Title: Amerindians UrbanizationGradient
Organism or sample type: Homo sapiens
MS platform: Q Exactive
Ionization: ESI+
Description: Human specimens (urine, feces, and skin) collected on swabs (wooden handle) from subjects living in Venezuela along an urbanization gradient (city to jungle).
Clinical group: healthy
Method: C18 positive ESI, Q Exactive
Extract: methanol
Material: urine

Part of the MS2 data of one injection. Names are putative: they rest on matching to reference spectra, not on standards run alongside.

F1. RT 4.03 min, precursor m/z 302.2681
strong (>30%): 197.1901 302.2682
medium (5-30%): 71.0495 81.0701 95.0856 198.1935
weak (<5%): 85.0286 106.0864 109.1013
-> Ion formula C17H36NO3+; adduct and structure open. (p = 0.95).
Annotated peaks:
302.2682: C17H36NO3+ precursor
197.1901: C13H25O+
109.1013: C8H13+
106.0864: C4H12NO2+
95.0856: C7H11+
85.0286: C4H5O2+
81.0701: C6H9+
71.0495: C4H7O+

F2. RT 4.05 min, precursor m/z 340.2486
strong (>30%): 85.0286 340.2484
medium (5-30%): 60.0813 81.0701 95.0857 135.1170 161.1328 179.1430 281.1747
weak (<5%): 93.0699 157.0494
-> Fragments are those of a acylcarnitine. Mass fits CAR 12:2, C19H33NO4, as [M+H]+. Double-bond position and branching are not determined.
Annotated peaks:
340.2484: C19H34NO4+ precursor
281.1747: C16H25O4+ (loss of C3H9N)
179.1430: C12H19O+
161.1328: C12H17+
157.0494: C7H9O4+
135.1170: C10H15+
95.0857: C7H11+
93.0699: C7H9+
85.0286: C4H5O2+
81.0701: C6H9+
60.0813: C3H10N+

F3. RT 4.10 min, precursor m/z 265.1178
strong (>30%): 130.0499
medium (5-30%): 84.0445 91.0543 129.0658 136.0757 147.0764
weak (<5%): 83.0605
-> C13H16N2O4, seen as [M+H]+. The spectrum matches Phenylacetylglutamine, C(C(=O)NC(CCC(N)=O)C(=O)O)c1ccccc1 (MSI level 2). Belongs to Organic acids and derivatives / Carboxylic acids and derivatives.
Annotated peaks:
147.0764: C5H11N2O3+ (piece *NC(CCC(N)=O)C(=O)O)
136.0757: C8H10NO+ (piece *NC(=O)Cc1ccccc1)
130.0499: C5H8NO3+ (piece *C(CCC(N)=O)C(=O)O)
129.0658: C5H9N2O2+
91.0543: C7H7+ benzyl/tropylium
84.0445: C4H6NO+
83.0605: C4H7N2+

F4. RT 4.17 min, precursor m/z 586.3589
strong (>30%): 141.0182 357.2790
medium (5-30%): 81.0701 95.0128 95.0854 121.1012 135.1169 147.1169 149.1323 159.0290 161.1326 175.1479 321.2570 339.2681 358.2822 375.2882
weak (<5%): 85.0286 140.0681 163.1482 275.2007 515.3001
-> Likely formula C30H48O10 ([M+NH4]+, ion C30H52NO10+). Likely class: Steroids and steroid derivatives. (p = 0.99).
Chance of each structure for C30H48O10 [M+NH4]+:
hyodeoxycholate 6-O-(beta-glucuronate), CC(CCC(=O)O)C1CCC2C3CC(OC4OC(C(=O)O)C(O)C(O)C4O)C4CC(O)CCC4(C)C3CCC12C 0.10
CC(CCC(=O)O)C1CCC2C3C(O)CC4CC(OC5OC(C(=O)O)C(O)C(O)C5O)CCC4(C)C3CCC12C 0.10
chenodeoxycholoyl-24-O-(beta-glucuronate), CC(CCC(=O)OC1OC(C(=O)O)C(O)C(O)C1O)C1CCC2C3C(O)CC4CC(O)CCC4(C)C3CCC12C 0.05
deoxycholic acid 3-glucuronide, CC(CCC(=O)O)C1CCC2C3CCC4CC(OC5OC(C(=O)O)C(O)C(O)C5O)CCC4(C)C3CC(O)C12C 0.04
other 0.71
Annotated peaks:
515.3001: C30H43O7+ (loss of H9NO3)
375.2882: C24H39O3+
357.2790: C24H37O2+
321.2570: C24H33+
275.2007: C18H27O2+
175.1479: C13H19+
163.1482: C12H19+
161.1326: C12H17+
159.0290: C6H7O5+
149.1323: C11H17+
147.1169: C11H15+
141.0182: C6H5O4+
135.1169: C10H15+
121.1012: C9H13+
95.0854: C7H11+
95.0128: C5H3O2+
85.0286: C4H5O2+
81.0701: C6H9+

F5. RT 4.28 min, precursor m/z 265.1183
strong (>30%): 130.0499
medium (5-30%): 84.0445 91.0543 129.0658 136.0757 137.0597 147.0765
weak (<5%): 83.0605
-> Level 2: Phenylacetylglutamine | C13H16N2O4 | [M+H]+ | NC(=O)CCC(NC(=O)Cc1ccccc1)C(=O)O Isomers are not excluded. Compound class: Carboxylic acids and derivatives.
Annotated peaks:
147.0765: C5H11N2O3+ (piece *NC(CCC(N)=O)C(=O)O)
136.0757: C8H10NO+ (piece *NC(=O)Cc1ccccc1)
130.0499: C5H8NO3+ (piece *C(CCC(N)=O)C(=O)O)
129.0658: C5H9N2O2+
91.0543: C7H7+ benzyl/tropylium
84.0445: C4H6NO+
83.0605: C4H7N2+

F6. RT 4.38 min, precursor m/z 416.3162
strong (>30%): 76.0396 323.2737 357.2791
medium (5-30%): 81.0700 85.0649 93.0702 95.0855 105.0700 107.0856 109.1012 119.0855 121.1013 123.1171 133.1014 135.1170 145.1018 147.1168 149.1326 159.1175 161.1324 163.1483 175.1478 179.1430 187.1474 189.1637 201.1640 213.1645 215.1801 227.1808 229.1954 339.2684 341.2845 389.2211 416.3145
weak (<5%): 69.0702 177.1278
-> Ion formula C26H42NO3+; adduct and structure open. Likely class: Steroids and steroid derivatives. (p = 1.00).
Annotated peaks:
416.3145: C26H42NO3+ precursor
357.2791: C24H37O2+ (loss of C2H5NO)
341.2845: C24H37O+ (loss of C2H5NO2)
339.2684: C24H35O+ (loss of C2H7NO2)
323.2737: C24H35+ (loss of C2H7NO3)
229.1954: C17H25+
215.1801: C16H23+
213.1645: C16H21+
201.1640: C15H21+
189.1637: C14H21+
187.1474: C14H19+
179.1430: C12H19O+
177.1278: C12H17O+
175.1478: C13H19+
163.1483: C12H19+
161.1324: C12H17+
159.1175: C12H15+
149.1326: C11H17+
147.1168: C11H15+
145.1018: C11H13+
135.1170: C10H15+
133.1014: C10H13+
123.1171: C9H15+
121.1013: C9H13+
119.0855: C9H11+
109.1012: C8H13+
107.0856: C8H11+
105.0700: C8H9+
95.0855: C7H11+
93.0702: C7H9+
85.0649: C5H9O+
81.0700: C6H9+
76.0396: C2H6NO2+
69.0702: C5H9+

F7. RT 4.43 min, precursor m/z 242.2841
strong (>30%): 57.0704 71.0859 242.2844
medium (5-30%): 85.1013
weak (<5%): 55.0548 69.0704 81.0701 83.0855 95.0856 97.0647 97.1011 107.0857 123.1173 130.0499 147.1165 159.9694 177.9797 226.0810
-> Ion formula C16H36N+; adduct and structure open. Likely class: Organonitrogen compounds. (p = 1.00).
Annotated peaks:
242.2844: C16H36N+ precursor
97.1011: C7H13+
85.1013: C6H13+
83.0855: C6H11+
71.0859: C5H11+
69.0704: C5H9+
57.0704: C4H9+
55.0548: C4H7+

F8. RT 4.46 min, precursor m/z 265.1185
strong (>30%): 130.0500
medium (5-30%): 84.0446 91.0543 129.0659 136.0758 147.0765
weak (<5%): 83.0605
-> Phenylacetylglutamine, C13H16N2O4, [M+H]+, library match (level 2). SMILES NC(=O)CCC(NC(=O)Cc1ccccc1)C(=O)O. Class: Carboxylic acids and derivatives.
Annotated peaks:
147.0765: C5H11N2O3+ (piece *NC(CCC(N)=O)C(=O)O)
136.0758: C8H10NO+ (piece *NC(=O)Cc1ccccc1)
130.0500: C5H8NO3+ (piece *C(CCC(N)=O)C(=O)O)
129.0659: C5H9N2O2+
91.0543: C7H7+ benzyl/tropylium
84.0446: C4H6NO+
83.0605: C4H7N2+

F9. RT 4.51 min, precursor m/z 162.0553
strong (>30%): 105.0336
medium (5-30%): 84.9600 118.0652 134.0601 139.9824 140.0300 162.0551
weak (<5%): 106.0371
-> Ion formula C9H8NO2+; adduct and structure open. (p = 0.99).
Chance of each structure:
2-phenyloxazol-5(4H)-one, O=C1CN=C(c2ccccc2)O1 as [M+H]+ 0.14
Hippuric acid, O=C(O)CNC(=O)c1ccccc1 as [M+H-H2O]+ 0.05
other 0.81
Annotated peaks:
162.0551: C9H8NO2+ precursor
134.0601: C8H8NO+ (loss of CO)
118.0652: C8H8N+ (loss of CO2)
105.0336: C7H5O+ (loss of C2H3NO)

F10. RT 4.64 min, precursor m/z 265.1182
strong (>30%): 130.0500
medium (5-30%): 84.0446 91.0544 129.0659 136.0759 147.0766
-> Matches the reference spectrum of Phenylacetylglutamine. Formula C13H16N2O4, ion [M+H]+, structure NC(=O)CCC(NC(=O)Cc1ccccc1)C(=O)O. Belongs to Organic acids and derivatives / Carboxylic acids and derivatives.
Annotated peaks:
147.0766: C5H11N2O3+ (piece *NC(CCC(N)=O)C(=O)O)
136.0759: C8H10NO+ (piece *NC(=O)Cc1ccccc1)
130.0500: C5H8NO3+ (piece *C(CCC(N)=O)C(=O)O)
129.0659: C5H9N2O2+
91.0544: C7H7+ benzyl/tropylium
84.0446: C4H6NO+

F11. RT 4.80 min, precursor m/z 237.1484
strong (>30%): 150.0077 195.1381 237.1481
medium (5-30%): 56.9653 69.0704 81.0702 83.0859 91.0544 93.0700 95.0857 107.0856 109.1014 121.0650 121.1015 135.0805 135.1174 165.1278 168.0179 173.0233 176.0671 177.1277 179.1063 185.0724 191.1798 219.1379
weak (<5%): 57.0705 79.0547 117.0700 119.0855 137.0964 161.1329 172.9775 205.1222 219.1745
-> Ion formula C14H21O3+; adduct and structure open. (p = 1.00).
Annotated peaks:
237.1481: C14H21O3+ precursor
219.1379: C14H19O2+ (loss of H2O)
205.1222: C13H17O2+ (loss of CH4O)
195.1381: C12H19O2+ (loss of C2H2O)
179.1063: C11H15O2+ (loss of C3H6O)
177.1277: C12H17O+ (loss of C2H4O2)
165.1278: C11H17O+ (loss of C3H4O2)
161.1329: C12H17+ (loss of C2H4O3)
137.0964: C9H13O+
135.1174: C10H15+
135.0805: C9H11O+
121.1015: C9H13+
121.0650: C8H9O+
119.0855: C9H11+
117.0700: C9H9+
109.1014: C8H13+
107.0856: C8H11+
95.0857: C7H11+
93.0700: C7H9+
91.0544: C7H7+
83.0859: C6H11+
81.0702: C6H9+
79.0547: C6H7+
69.0704: C5H9+
57.0705: C4H9+

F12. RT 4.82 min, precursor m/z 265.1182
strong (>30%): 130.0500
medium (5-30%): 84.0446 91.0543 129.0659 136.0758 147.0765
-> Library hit: Phenylacetylglutamine; C13H16N2O4; [M+H]+; NC(=O)CCC(NC(=O)Cc1ccccc1)C(=O)O. Belongs to Organic acids and derivatives > Carboxylic acids and derivatives.
Annotated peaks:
147.0765: C5H11N2O3+ (piece *NC(CCC(N)=O)C(=O)O)
136.0758: C8H10NO+ (piece *NC(=O)Cc1ccccc1)
130.0500: C5H8NO3+ (piece *C(CCC(N)=O)C(=O)O)
129.0659: C5H9N2O2+
91.0543: C7H7+ benzyl/tropylium
84.0446: C4H6NO+

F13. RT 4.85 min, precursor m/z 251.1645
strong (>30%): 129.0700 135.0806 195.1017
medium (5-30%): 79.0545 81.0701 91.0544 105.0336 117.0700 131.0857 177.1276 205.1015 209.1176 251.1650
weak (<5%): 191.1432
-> Likely formula C15H22O3 ([M+H]+, ion C15H23O3+). (p = 0.96).
Annotated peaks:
251.1650: C15H23O3+ precursor
209.1176: C12H17O3+ (loss of C3H6)
195.1017: C11H15O3+ (loss of C4H8)
191.1432: C13H19O+ (loss of C2H4O2)
177.1276: C12H17O+ (loss of C3H6O2)
135.0806: C9H11O+
131.0857: C10H11+
129.0700: C10H9+
117.0700: C9H9+
105.0336: C7H5O+
91.0544: C7H7+
81.0701: C6H9+
79.0545: C6H7+

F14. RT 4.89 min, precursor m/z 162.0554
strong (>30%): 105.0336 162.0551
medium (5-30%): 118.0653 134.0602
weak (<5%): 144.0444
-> Ion formula C9H8NO2+; adduct and structure open. (p = 0.99).
Annotated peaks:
162.0551: C9H8NO2+ precursor
144.0444: C9H6NO+ (loss of H2O)
134.0602: C8H8NO+ (loss of CO)
118.0653: C8H8N+ (loss of CO2)
105.0336: C7H5O+ (loss of C2H3NO)

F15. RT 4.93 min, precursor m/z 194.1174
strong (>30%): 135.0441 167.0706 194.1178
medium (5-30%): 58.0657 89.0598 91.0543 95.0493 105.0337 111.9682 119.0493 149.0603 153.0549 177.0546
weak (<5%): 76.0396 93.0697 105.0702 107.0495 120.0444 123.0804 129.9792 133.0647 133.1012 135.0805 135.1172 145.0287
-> Ion formula C11H16NO2+; adduct and structure open. (p = 0.97).
Annotated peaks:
194.1178: C11H16NO2+ precursor
149.0603: C9H9O2+ (loss of C2H7N)
135.1172: C10H15+ (loss of CHNO2)
135.0805: C9H11O+ (loss of C2H5NO)
135.0441: C8H7O2+ (loss of C3H9N)
133.1012: C10H13+ (loss of CH3NO2)
133.0647: C9H9O+ (loss of C2H7NO)
123.0804: C8H11O+ (loss of C3H5NO)
120.0444: C7H6NO+ (loss of C4H10O)
119.0493: C8H7O+ (loss of C3H9NO)
107.0495: C7H7O+ (loss of C4H9NO)
105.0702: C8H9+ (loss of C3H7NO2)
105.0337: C7H5O+ (loss of C4H11NO)
95.0493: C6H7O+ (loss of C5H9NO)
93.0697: C7H9+
91.0543: C7H7+
76.0396: C2H6NO2+
58.0657: C3H8N+

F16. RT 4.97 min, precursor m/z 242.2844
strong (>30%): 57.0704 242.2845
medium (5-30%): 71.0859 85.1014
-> Ion formula C16H36N+; adduct and structure open. Likely class: Organonitrogen compounds. (p = 1.00).
Annotated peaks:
242.2845: C16H36N+ precursor
85.1014: C6H13+
71.0859: C5H11+
57.0704: C4H9+

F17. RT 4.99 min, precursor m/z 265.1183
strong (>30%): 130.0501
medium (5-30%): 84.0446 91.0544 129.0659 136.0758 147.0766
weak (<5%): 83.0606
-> Neutral formula C13H16N2O4 ([M+H]+); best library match Phenylacetylglutamine, SMILES NC(=O)CCC(NC(=O)Cc1ccccc1)C(=O)O. Belongs to Organic acids and derivatives > Carboxylic acids and derivatives.
Annotated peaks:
147.0766: C5H11N2O3+ (piece *NC(CCC(N)=O)C(=O)O)
136.0758: C8H10NO+ (piece *NC(=O)Cc1ccccc1)
130.0501: C5H8NO3+ (piece *C(CCC(N)=O)C(=O)O)
129.0659: C5H9N2O2+
91.0544: C7H7+ benzyl/tropylium
84.0446: C4H6NO+
83.0606: C4H7N2+

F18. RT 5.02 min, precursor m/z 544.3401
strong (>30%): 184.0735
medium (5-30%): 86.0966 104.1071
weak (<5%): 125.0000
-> Level 3: LPC 20:4 | C28H50NO7P | [M+H]+.
Annotated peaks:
184.0735: C5H15NO4P+
125.0000: C2H6O4P+
104.1071: C5H14NO+
86.0966: C5H12N+
